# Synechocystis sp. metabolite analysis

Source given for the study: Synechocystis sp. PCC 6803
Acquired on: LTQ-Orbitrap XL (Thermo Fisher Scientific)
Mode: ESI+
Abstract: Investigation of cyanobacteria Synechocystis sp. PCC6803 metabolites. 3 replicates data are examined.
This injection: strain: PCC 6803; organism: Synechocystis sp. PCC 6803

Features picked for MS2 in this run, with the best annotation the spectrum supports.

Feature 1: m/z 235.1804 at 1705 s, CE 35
(86.096,100) "C5H12N+";(193.929,2)
Interpretation: C14H23N2O+; most likely C14H22N2O as [M+H]+. No structure assigned.

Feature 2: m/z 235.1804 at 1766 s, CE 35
(86.096,100) "C5H12N+";(193.929,3)
Interpretation: C14H23N2O+; most likely C14H22N2O as [M+H]+. No structure assigned.

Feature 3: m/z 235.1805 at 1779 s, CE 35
(86.096,100) "C5H12N+";(193.930,4)
Interpretation: C14H23N2O+; most likely C14H22N2O as [M+H]+. No structure assigned.

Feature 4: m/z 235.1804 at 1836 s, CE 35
(86.096,100) "C5H12N+";(193.930,5)
Interpretation: C14H23N2O+; most likely C14H22N2O as [M+H]+. No structure assigned.

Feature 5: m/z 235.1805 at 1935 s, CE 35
(86.096,100) "C5H12N+"
Interpretation: C14H23N2O+; most likely C14H22N2O as [M+H]+. No structure assigned.

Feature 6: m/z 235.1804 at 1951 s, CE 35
(86.096,100) "C5H12N+"
Interpretation: C14H23N2O+; most likely C14H22N2O as [M+H]+. No structure assigned.

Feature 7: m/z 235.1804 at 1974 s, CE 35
(86.096,100) "C5H12N+"
Interpretation: C14H23N2O+; most likely C14H22N2O as [M+H]+. No structure assigned.

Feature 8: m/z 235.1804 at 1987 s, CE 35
(86.096,100) "C5H12N+"
Interpretation: C14H23N2O+; most likely C14H22N2O as [M+H]+. No structure assigned.

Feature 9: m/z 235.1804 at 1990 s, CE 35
(86.096,100) "C5H12N+"
Interpretation: C14H23N2O+; most likely C14H22N2O as [M+H]+. No structure assigned.

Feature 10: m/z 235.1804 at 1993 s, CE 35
(86.096,100) "C5H12N+";(193.974,2)
Interpretation: C14H23N2O+; most likely C14H22N2O as [M+H]+. No structure assigned.

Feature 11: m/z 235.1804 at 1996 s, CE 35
(86.096,100) "C5H12N+";(193.974,3)
Interpretation: C14H23N2O+; most likely C14H22N2O as [M+H]+. No structure assigned.

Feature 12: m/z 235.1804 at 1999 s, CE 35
(86.096,100) "C5H12N+";(193.974,3)
Interpretation: C14H23N2O+; most likely C14H22N2O as [M+H]+. No structure assigned.

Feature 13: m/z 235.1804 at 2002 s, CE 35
(86.096,100) "C5H12N+";(193.974,3);(192.940,2)
Interpretation: C14H23N2O+; most likely C14H22N2O as [M+H]+. No structure assigned.

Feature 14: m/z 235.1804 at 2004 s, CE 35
(86.096,100) "C5H12N+";(193.974,2)
Interpretation: C14H23N2O+; most likely C14H22N2O as [M+H]+. No structure assigned.

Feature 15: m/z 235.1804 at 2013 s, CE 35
(86.096,100) "C5H12N+";(192.940,2);(193.974,2)
Interpretation: C14H23N2O+; most likely C14H22N2O as [M+H]+. No structure assigned.

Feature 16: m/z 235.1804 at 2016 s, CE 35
(86.096,100) "C5H12N+"
Interpretation: C14H23N2O+; most likely C14H22N2O as [M+H]+. No structure assigned.

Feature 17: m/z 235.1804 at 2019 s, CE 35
(86.096,100) "C5H12N+"
Interpretation: C14H23N2O+; most likely C14H22N2O as [M+H]+. No structure assigned.

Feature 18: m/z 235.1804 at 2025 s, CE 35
(86.096,100) "C5H12N+"
Interpretation: C14H23N2O+; most likely C14H22N2O as [M+H]+. No structure assigned.

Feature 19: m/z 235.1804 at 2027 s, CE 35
(86.096,100) "C5H12N+"
Interpretation: C14H23N2O+; most likely C14H22N2O as [M+H]+. No structure assigned.

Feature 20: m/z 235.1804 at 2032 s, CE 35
(86.096,100) "C5H12N+"
Interpretation: C14H23N2O+; most likely C14H22N2O as [M+H]+. No structure assigned.

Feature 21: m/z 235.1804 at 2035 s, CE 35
(86.096,100) "C5H12N+"
Interpretation: C14H23N2O+; most likely C14H22N2O as [M+H]+. No structure assigned.

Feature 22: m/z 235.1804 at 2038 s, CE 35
(86.096,100) "C5H12N+"
Interpretation: C14H23N2O+; most likely C14H22N2O as [M+H]+. No structure assigned.
